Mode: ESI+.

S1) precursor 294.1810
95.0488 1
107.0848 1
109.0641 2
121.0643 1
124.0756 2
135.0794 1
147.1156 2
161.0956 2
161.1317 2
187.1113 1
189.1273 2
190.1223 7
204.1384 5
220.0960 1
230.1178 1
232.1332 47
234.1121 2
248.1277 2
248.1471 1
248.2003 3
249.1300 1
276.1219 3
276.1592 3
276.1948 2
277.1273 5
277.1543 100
Ion formula C15H24N3O3+; adduct and structure open. Elutes at 4.4 min.
Peak formulas, by exact mass: 277.1543 = C15H21N2O3+ | 232.1332 = C14H18NO2+ | 204.1384 = C13H18NO+ | 190.1223 = C12H16NO+

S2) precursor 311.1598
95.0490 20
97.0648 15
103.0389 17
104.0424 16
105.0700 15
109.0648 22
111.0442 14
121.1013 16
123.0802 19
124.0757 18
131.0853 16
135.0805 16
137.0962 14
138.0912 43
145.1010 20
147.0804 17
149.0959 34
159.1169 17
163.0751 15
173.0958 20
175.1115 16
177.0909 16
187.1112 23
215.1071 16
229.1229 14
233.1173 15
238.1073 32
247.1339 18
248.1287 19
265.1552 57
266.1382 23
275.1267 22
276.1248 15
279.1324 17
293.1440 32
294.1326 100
Ion formula C15H23N2O5+; adduct and structure open. Elutes at 4.3 min.
Peak formulas, by exact mass: 294.1326 = C15H20NO5+ | 266.1382 = C14H20NO4+ | 265.1552 = C14H21N2O3+ | 248.1287 = C14H18NO3+ | 238.1073 = C12H16NO4+ | 233.1173 = C14H17O3+ | 215.1071 = C14H15O2+ | 187.1112 = C13H15O+ | 177.0909 = C11H13O2+ | 175.1115 = C12H15O+ | 173.0958 = C12H13O+ | 163.0751 = C10H11O2+ | 159.1169 = C12H15+ | 149.0959 = C10H13O+ | 147.0804 = C10H11O+ | 138.0912 = C8H12NO+ | 137.0962 = C9H13O+ | 131.0853 = C10H11+ | 124.0757 = C7H10NO+ | 123.0802 = C8H11O+ | 111.0442 = C6H7O2+ | 109.0648 = C7H9O+ | 105.0700 = C8H9+ | 103.0389 = C4H7O3+ | 97.0648 = C6H9O+ | 95.0490 = C6H7O+

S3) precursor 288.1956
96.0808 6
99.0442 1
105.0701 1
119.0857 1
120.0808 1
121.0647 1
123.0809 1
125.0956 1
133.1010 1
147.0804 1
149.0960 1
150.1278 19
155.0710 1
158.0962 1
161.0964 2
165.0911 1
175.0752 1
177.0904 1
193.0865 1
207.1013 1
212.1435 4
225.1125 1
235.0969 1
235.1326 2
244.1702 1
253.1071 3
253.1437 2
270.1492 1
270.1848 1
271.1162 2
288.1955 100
Ion formula C18H26NO2+; adduct and structure open. Elutes at 4.4 min.
Peak formulas, by exact mass: 288.1955 = C18H26NO2+ precursor | 270.1848 = C18H24NO+ | 212.1435 = C15H18N+ | 165.0911 = C10H13O2+ | 161.0964 = C11H13O+ | 158.0962 = C11H12N+ | 150.1278 = C10H16N+ | 96.0808 = C6H10N+

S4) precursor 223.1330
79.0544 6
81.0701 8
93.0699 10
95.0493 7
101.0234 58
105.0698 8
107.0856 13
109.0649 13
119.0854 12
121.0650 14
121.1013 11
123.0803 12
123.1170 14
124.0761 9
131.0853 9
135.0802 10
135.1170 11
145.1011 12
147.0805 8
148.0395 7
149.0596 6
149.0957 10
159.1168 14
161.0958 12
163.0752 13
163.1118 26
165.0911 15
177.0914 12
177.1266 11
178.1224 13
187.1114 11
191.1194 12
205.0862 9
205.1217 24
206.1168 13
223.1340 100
Ion formula C13H19O3+; adduct and structure open. Elutes at 4.4 min.
Peak formulas, by exact mass: 223.1340 = C13H19O3+ precursor | 205.1217 = C13H17O2+ | 187.1114 = C13H15O+ | 177.1266 = C12H17O+ | 177.0914 = C11H13O2+ | 165.0911 = C10H13O2+ | 163.1118 = C11H15O+ | 163.0752 = C10H11O2+ | 161.0958 = C11H13O+ | 159.1168 = C12H15+ | 149.0957 = C10H13O+ | 149.0596 = C9H9O2+ | 147.0805 = C10H11O+ | 135.1170 = C10H15+ | 131.0853 = C10H11+ | 123.1170 = C9H15+ | 123.0803 = C8H11O+ | 121.0650 = C8H9O+ | 119.0854 = C9H11+ | 109.0649 = C7H9O+ | 107.0856 = C8H11+ | 105.0698 = C8H9+ | 101.0234 = C4H5O3+ | 95.0493 = C6H7O+ | 93.0699 = C7H9+ | 81.0701 = C6H9+ | 79.0544 = C6H7+

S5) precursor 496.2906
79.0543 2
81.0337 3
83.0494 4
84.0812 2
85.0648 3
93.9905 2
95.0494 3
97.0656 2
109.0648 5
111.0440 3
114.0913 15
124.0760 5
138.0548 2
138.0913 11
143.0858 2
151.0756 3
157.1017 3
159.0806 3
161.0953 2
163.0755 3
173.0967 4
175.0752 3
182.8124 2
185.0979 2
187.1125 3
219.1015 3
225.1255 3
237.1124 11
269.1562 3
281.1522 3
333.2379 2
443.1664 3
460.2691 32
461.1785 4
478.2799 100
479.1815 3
Ion formula C26H42NO8+; adduct and structure open. Elutes at 4.4 min.
Peak formulas, by exact mass: 478.2799 = C26H40NO7+ | 460.2691 = C26H38NO6+ | 237.1124 = C13H17O4+ | 173.0967 = C12H13O+ | 138.0913 = C8H12NO+ | 124.0760 = C7H10NO+ | 114.0913 = C6H12NO+ | 109.0648 = C7H9O+

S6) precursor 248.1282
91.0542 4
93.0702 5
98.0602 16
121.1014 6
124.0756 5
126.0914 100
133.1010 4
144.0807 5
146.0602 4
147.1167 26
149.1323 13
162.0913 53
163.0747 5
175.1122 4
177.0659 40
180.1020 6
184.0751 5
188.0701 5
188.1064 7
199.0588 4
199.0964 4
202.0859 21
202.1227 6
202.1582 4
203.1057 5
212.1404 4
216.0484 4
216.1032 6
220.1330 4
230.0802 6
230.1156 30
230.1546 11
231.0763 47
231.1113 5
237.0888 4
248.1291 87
Ion formula C14H18NO3+; adduct and structure open. Elutes at 4.3 min.
Peak formulas, by exact mass: 248.1291 = C14H18NO3+ precursor | 203.1057 = C13H15O2+ | 202.1227 = C13H16NO+ | 202.0859 = C12H12NO2+ | 188.1064 = C12H14NO+ | 188.0701 = C11H10NO2+ | 184.0751 = C12H10NO+ | 180.1020 = C10H14NO2+ | 163.0747 = C10H11O2+ | 162.0913 = C10H12NO+ | 149.1323 = C11H17+ | 147.1167 = C11H15+ | 144.0807 = C10H10N+ | 126.0914 = C7H12NO+ | 124.0756 = C7H10NO+ | 98.0602 = C5H8NO+ | 93.0702 = C7H9+

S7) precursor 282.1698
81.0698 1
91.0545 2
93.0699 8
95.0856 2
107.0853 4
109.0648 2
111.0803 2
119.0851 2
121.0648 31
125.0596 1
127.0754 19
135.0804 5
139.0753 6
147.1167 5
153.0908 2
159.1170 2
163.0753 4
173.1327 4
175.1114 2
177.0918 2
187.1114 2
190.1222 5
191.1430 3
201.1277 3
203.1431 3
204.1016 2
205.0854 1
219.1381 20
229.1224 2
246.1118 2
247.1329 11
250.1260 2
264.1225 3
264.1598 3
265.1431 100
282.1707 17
Ion formula C15H24NO4+; adduct and structure open. Elutes at 4.5 min.
Peak formulas, by exact mass: 282.1707 = C15H24NO4+ precursor | 265.1431 = C15H21O4+ | 247.1329 = C15H19O3+ | 219.1381 = C14H19O2+ | 190.1222 = C12H16NO+ | 163.0753 = C10H11O2+ | 147.1167 = C11H15+ | 139.0753 = C8H11O2+ | 127.0754 = C7H11O2+ | 121.0648 = C8H9O+ | 107.0853 = C8H11+ | 93.0699 = C7H9+

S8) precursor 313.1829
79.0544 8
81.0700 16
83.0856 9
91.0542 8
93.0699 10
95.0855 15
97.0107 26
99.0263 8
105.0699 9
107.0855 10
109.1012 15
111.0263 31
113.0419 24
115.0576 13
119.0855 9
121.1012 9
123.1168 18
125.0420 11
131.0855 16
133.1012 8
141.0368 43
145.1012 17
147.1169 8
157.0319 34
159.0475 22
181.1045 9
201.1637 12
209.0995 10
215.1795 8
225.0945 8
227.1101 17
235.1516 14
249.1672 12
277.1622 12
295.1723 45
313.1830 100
Ion formula probably C17H29O3S+. Elutes at 4.5 min.
Peak formulas, by exact mass: 313.1830 = C17H29O3S+ precursor | 295.1723 = C17H27O2S+ | 277.1622 = C17H25OS+ | 249.1672 = C16H25S+ | 235.1516 = C15H23S+ | 227.1101 = C12H19O2S+ | 225.0945 = C12H17O2S+ | 215.1795 = C16H23+ | 209.0995 = C12H17OS+ | 201.1637 = C15H21+ | 181.1045 = C11H17S+ | 159.0475 = C7H11O2S+ | 157.0319 = C7H9O2S+ | 147.1169 = C11H15+ | 141.0368 = C7H9OS+ | 131.0855 = C10H11+ | 125.0420 = C7H9S+ | 123.1168 = C9H15+ | 119.0855 = C9H11+ | 115.0576 = C6H11S+ | 113.0419 = C6H9S+ | 111.0263 = C6H7S+ | 109.1012 = C8H13+ | 107.0855 = C8H11+ | 105.0699 = C8H9+ | 99.0263 = C5H7S+ | 97.0107 = C5H5S+ | 95.0855 = C7H11+ | 93.0699 = C7H9+ | 91.0542 = C7H7+ | 83.0856 = C6H11+ | 81.0700 = C6H9+ | 79.0544 = C6H7+

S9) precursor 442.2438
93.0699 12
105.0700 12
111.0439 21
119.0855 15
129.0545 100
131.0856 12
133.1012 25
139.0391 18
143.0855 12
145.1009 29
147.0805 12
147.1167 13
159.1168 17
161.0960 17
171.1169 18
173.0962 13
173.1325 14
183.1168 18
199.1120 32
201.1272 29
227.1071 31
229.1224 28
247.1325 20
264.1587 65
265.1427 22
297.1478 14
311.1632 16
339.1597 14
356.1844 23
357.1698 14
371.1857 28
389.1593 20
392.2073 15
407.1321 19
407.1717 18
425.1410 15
Ion formula C22H36NO8+; adduct and structure open. Elutes at 4.2 min.
Peak formulas, by exact mass: 392.2073 = C21H30NO6+ | 371.1857 = C22H27O5+ | 357.1698 = C21H25O5+ | 356.1844 = C21H26NO4+ | 339.1597 = C21H23O4+ | 311.1632 = C20H23O3+ | 297.1478 = C19H21O3+ | 265.1427 = C15H21O4+ | 264.1587 = C15H22NO3+ | 247.1325 = C15H19O3+ | 229.1224 = C15H17O2+ | 227.1071 = C15H15O2+ | 201.1272 = C14H17O+ | 199.1120 = C14H15O+ | 183.1168 = C14H15+ | 173.1325 = C13H17+ | 173.0962 = C12H13O+ | 171.1169 = C13H15+ | 161.0960 = C11H13O+ | 159.1168 = C12H15+ | 147.1167 = C11H15+ | 147.0805 = C10H11O+ | 143.0855 = C11H11+ | 139.0391 = C7H7O3+ | 131.0856 = C10H11+ | 129.0545 = C6H9O3+ | 119.0855 = C9H11+ | 111.0439 = C6H7O2+ | 105.0700 = C8H9+ | 93.0699 = C7H9+

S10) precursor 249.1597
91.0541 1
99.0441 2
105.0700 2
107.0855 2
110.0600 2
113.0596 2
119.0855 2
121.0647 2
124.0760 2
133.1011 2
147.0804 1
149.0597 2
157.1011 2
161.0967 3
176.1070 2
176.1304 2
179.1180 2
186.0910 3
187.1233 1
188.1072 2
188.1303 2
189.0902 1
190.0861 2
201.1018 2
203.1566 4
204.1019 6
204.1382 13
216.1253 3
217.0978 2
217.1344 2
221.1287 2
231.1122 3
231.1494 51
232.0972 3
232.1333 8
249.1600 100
Ion formula C14H21N2O2+; adduct and structure open. Elutes at 4.0 min.
Peak formulas, by exact mass: 249.1600 = C14H21N2O2+ precursor | 232.1333 = C14H18NO2+ | 231.1494 = C14H19N2O+ | 204.1382 = C13H18NO+ | 204.1019 = C12H14NO2+ | 201.1018 = C12H13N2O+ | 188.1072 = C12H14NO+ | 186.0910 = C12H12NO+ | 179.1180 = C10H15N2O+ | 176.1070 = C11H14NO+ | 161.0967 = C11H13O+ | 124.0760 = C7H10NO+ | 110.0600 = C6H8NO+

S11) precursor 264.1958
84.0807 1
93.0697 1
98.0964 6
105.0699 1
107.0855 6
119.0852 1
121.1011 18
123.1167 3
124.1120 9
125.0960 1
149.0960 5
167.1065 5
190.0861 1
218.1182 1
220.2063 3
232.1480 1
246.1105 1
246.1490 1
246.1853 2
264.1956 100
Ion formula C16H26NO2+; adduct and structure open. Elutes at 4.0 min.
Peak formulas, by exact mass: 264.1956 = C16H26NO2+ precursor | 246.1853 = C16H24NO+ | 220.2063 = C15H26N+ | 167.1065 = C10H15O2+ | 149.0960 = C10H13O+ | 125.0960 = C8H13O+ | 124.1120 = C8H14N+ | 123.1167 = C9H15+ | 119.0852 = C9H11+ | 107.0855 = C8H11+ | 105.0699 = C8H9+ | 98.0964 = C6H12N+ | 93.0697 = C7H9+ | 84.0807 = C5H10N+

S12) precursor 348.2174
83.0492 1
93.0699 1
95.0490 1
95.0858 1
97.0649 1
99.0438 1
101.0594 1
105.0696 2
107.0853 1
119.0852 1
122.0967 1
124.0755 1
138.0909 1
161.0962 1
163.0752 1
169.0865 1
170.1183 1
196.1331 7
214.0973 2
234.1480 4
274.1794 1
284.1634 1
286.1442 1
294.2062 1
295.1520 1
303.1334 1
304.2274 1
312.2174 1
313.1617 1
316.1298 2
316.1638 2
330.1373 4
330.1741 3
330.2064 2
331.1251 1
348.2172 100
Ion formula C20H30NO4+; adduct and structure open. Elutes at 4.3 min.
Peak formulas, by exact mass: 348.2172 = C20H30NO4+ precursor | 330.2064 = C20H28NO3+ | 304.2274 = C19H30NO2+ | 294.2062 = C17H28NO3+ | 286.1442 = C17H20NO3+ | 284.1634 = C18H22NO2+ | 274.1794 = C17H24NO2+ | 234.1480 = C14H20NO2+ | 196.1331 = C11H18NO2+ | 170.1183 = C9H16NO2+ | 169.0865 = C9H13O3+ | 163.0752 = C10H11O2+ | 161.0962 = C11H13O+ | 138.0909 = C8H12NO+ | 124.0755 = C7H10NO+ | 122.0967 = C8H12N+ | 119.0852 = C9H11+ | 107.0853 = C8H11+ | 105.0696 = C8H9+ | 101.0594 = C5H9O2+ | 99.0438 = C5H7O2+ | 97.0649 = C6H9O+ | 95.0858 = C7H11+ | 95.0490 = C6H7O+ | 93.0699 = C7H9+ | 83.0492 = C5H7O+

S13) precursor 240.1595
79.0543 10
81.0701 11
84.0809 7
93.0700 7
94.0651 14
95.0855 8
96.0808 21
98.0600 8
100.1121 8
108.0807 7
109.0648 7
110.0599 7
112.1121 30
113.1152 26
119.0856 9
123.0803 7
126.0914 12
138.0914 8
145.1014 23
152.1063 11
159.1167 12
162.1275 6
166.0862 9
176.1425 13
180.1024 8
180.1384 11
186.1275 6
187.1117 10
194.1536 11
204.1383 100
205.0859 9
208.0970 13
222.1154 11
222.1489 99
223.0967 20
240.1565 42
Ion formula C13H22NO3+; adduct and structure open. Elutes at 4.3 min.
Peak formulas, by exact mass: 222.1489 = C13H20NO2+ | 204.1383 = C13H18NO+ | 194.1536 = C12H20NO+ | 187.1117 = C13H15O+ | 186.1275 = C13H16N+ | 180.1384 = C11H18NO+ | 180.1024 = C10H14NO2+ | 176.1425 = C12H18N+ | 166.0862 = C9H12NO2+ | 162.1275 = C11H16N+ | 159.1167 = C12H15+ | 152.1063 = C9H14NO+ | 138.0914 = C8H12NO+ | 126.0914 = C7H12NO+ | 123.0803 = C8H11O+ | 119.0856 = C9H11+ | 112.1121 = C7H14N+ | 110.0599 = C6H8NO+ | 109.0648 = C7H9O+ | 108.0807 = C7H10N+ | 100.1121 = C6H14N+ | 98.0600 = C5H8NO+ | 96.0808 = C6H10N+ | 95.0855 = C7H11+ | 94.0651 = C6H8N+ | 93.0700 = C7H9+ | 84.0809 = C5H10N+ | 81.0701 = C6H9+ | 79.0543 = C6H7+

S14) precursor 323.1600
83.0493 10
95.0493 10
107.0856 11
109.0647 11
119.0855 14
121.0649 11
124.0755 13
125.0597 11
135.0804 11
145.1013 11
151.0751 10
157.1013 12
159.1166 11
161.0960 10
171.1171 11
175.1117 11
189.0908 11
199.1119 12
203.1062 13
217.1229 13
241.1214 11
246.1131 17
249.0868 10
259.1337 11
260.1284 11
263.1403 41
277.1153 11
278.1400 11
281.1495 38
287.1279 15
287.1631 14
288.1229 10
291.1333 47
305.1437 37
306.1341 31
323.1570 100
Unknown. Elutes at 4.4 min.

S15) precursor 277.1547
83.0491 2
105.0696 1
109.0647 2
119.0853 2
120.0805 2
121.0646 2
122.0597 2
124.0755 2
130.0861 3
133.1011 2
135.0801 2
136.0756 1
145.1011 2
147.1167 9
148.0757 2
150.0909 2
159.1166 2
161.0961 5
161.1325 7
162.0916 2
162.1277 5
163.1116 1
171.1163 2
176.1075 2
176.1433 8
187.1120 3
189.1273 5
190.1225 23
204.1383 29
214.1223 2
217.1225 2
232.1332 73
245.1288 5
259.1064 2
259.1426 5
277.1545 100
Ion formula C15H21N2O3+; adduct and structure open. Elutes at 4.4 min.
Peak formulas, by exact mass: 277.1545 = C15H21N2O3+ precursor | 245.1288 = C14H17N2O2+ | 232.1332 = C14H18NO2+ | 204.1383 = C13H18NO+ | 190.1225 = C12H16NO+ | 189.1273 = C13H17O+ | 187.1120 = C13H15O+ | 176.1433 = C12H18N+ | 162.1277 = C11H16N+ | 161.1325 = C12H17+ | 161.0961 = C11H13O+ | 147.1167 = C11H15+ | 130.0861 = C6H12NO2+

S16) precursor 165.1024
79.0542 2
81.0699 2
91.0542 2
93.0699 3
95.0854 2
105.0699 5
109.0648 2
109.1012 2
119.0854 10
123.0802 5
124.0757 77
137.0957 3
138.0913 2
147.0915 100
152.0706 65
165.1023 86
Ion formula C9H13N2O+; adduct and structure open. Elutes at 4.2 min.
Peak formulas, by exact mass: 165.1023 = C9H13N2O+ precursor | 147.0915 = C9H11N2+ | 124.0757 = C7H10NO+ | 123.0802 = C8H11O+ | 105.0699 = C8H9+

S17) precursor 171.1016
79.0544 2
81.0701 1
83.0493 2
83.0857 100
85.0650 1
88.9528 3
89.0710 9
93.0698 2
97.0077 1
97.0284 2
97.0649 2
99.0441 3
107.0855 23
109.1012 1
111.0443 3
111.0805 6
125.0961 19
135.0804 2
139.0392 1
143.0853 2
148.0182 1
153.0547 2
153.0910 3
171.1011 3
Ion formula C9H15O3+; adduct and structure open. Elutes at 4.3 min.
Peak formulas, by exact mass: 171.1011 = C9H15O3+ precursor | 125.0961 = C8H13O+ | 111.0805 = C7H11O+ | 107.0855 = C8H11+ | 83.0857 = C6H11+

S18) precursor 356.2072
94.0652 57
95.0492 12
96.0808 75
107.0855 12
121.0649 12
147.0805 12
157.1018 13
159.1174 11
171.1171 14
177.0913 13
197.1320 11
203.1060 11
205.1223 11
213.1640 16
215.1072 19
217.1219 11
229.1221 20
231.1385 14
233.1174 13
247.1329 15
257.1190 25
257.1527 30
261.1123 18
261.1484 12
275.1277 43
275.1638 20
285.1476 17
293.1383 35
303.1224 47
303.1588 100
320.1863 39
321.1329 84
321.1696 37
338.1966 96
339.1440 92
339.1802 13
Ion formula C18H30NO6+; adduct and structure open. Elutes at 4.5 min.
Peak formulas, by exact mass: 339.1802 = C18H27O6+ | 338.1966 = C18H28NO5+ | 321.1696 = C18H25O5+ | 320.1863 = C18H26NO4+ | 303.1588 = C18H23O4+ | 293.1383 = C16H21O5+ | 285.1476 = C18H21O3+ | 275.1638 = C17H23O3+ | 275.1277 = C16H19O4+ | 261.1484 = C16H21O3+ | 261.1123 = C15H17O4+ | 257.1527 = C17H21O2+ | 247.1329 = C15H19O3+ | 231.1385 = C15H19O2+ | 229.1221 = C15H17O2+ | 213.1640 = C16H21+ | 205.1223 = C13H17O2+ | 197.1320 = C15H17+ | 177.0913 = C11H13O2+ | 171.1171 = C13H15+ | 159.1174 = C12H15+ | 157.1018 = C12H13+ | 147.0805 = C10H11O+ | 121.0649 = C8H9O+ | 107.0855 = C8H11+ | 96.0808 = C6H10N+ | 95.0492 = C6H7O+ | 94.0652 = C6H8N+

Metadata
Source given for the study: environmental samples
Mass spectrometer: Q Exactive
Preparation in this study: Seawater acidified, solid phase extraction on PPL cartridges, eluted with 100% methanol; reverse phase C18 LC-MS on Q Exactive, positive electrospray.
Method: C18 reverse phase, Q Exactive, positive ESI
Extract: solid phase extraction (PPL), methanol
Material: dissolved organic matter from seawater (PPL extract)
Data set: Lab ETNP 2017 and 2018
Keywords: DOM, marine metabolomes
Repository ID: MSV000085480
